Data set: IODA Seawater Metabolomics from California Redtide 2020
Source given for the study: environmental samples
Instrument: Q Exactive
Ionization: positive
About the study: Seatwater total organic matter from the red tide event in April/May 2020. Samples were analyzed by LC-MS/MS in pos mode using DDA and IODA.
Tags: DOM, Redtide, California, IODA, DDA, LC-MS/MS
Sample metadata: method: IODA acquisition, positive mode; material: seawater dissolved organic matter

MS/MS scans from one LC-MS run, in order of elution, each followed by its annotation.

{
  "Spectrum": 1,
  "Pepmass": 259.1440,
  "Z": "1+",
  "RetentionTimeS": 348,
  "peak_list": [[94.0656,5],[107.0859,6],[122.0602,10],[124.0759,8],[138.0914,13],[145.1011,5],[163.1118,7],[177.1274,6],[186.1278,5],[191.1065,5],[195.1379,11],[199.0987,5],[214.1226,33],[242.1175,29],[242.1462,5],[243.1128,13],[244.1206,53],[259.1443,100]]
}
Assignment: C15H19N2O2+; most likely C15H18N2O2 as [M+H]+. No structure assigned. Confidence 0.91.
Annotated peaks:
  94.0656 C6H8N+
  107.0859 C8H11+
  122.0602 C7H8NO+
  124.0759 C7H10NO+
  138.0914 C8H12NO+
  163.1118 C11H15O+ (loss of C4H4N2O)
  177.1274 C12H17O+ (loss of C3H2N2O)
  186.1278 C13H16N+ (loss of C2H3NO2)
  191.1065 C12H15O2+ (loss of C3H4N2)
  214.1226 C14H16NO+ (loss of CH3NO)
  242.1175 C15H16NO2+ (loss of NH3)
  243.1128 C14H15N2O2+ (loss of CH4)
  244.1206 C14H16N2O2+•
  259.1443 C15H19N2O2+ precursor

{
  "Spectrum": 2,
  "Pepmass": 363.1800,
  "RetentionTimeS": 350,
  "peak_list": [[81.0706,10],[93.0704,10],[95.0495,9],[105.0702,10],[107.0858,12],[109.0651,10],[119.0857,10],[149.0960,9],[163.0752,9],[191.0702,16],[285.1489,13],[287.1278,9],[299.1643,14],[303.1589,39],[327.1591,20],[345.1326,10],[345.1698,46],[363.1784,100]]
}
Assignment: Not annotated.

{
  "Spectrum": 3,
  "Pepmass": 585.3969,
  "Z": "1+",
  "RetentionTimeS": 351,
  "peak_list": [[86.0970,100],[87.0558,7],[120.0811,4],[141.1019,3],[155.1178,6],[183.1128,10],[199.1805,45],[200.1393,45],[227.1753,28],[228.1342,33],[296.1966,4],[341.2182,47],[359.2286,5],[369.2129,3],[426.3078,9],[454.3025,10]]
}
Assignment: C28H53N6O7+; most likely C28H52N6O7 as [M+H]+. No structure assigned. Confidence 0.99.
Annotated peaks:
  86.0970 C5H12N+
  87.0558 C3H7N2O+
  120.0811 C8H10N+
  155.1178 C8H15N2O+
  183.1128 C9H15N2O2+
  199.1805 C11H23N2O+
  200.1393 C9H18N3O2+
  227.1753 C12H23N2O2+
  228.1342 C10H18N3O3+
  341.2182 C16H29N4O4+
  359.2286 C16H31N4O5+
  426.3078 C21H40N5O4+
  454.3025 C22H40N5O5+

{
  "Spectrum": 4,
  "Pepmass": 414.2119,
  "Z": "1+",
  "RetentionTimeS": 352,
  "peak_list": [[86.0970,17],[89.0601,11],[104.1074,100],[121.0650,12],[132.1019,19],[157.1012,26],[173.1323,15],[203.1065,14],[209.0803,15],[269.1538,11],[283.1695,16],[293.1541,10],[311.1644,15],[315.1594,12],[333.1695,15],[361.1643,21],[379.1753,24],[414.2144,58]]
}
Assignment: Composition C20H32NO8+; not identified further. Confidence 0.95.
Annotated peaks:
  89.0601 C4H9O2+
  121.0650 C8H9O+
  157.1012 C12H13+
  173.1323 C13H17+
  203.1065 C13H15O2+
  209.0803 C11H13O4+
  269.1538 C18H21O2+
  283.1695 C19H23O2+
  315.1594 C19H23O4+ (loss of CH9NO4)
  333.1695 C19H25O5+ (loss of CH7NO3)
  361.1643 C20H25O6+ (loss of 2 H2O + NH3)
  379.1753 C20H27O7+ (loss of H2O + NH3)
  414.2144 C20H32NO8+ precursor

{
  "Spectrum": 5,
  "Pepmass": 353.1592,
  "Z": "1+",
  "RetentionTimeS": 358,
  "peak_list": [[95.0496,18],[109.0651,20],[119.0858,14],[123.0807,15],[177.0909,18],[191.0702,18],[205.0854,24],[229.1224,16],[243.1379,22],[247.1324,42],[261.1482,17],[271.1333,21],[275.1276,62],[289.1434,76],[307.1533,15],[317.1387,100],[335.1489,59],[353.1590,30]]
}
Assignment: C18H25O7+; most likely C18H24O7 as [M+H]+. No structure assigned. Confidence 0.94.
Annotated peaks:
  95.0496 C6H7O+
  109.0651 C7H9O+
  119.0858 C9H11+
  123.0807 C8H11O+
  177.0909 C11H13O2+
  191.0702 C11H11O3+
  205.0854 C12H13O3+
  229.1224 C15H17O2+
  243.1379 C16H19O2+
  247.1324 C15H19O3+
  261.1482 C16H21O3+ (loss of C2H4O4)
  271.1333 C17H19O3+ (loss of CH6O4)
  275.1276 C16H19O4+ (loss of C2H6O3)
  289.1434 C17H21O4+ (loss of CH2O2 + H2O)
  317.1387 C18H21O5+ (loss of 2 H2O)
  335.1489 C18H23O6+ (loss of H2O)
  353.1590 C18H25O7+ precursor
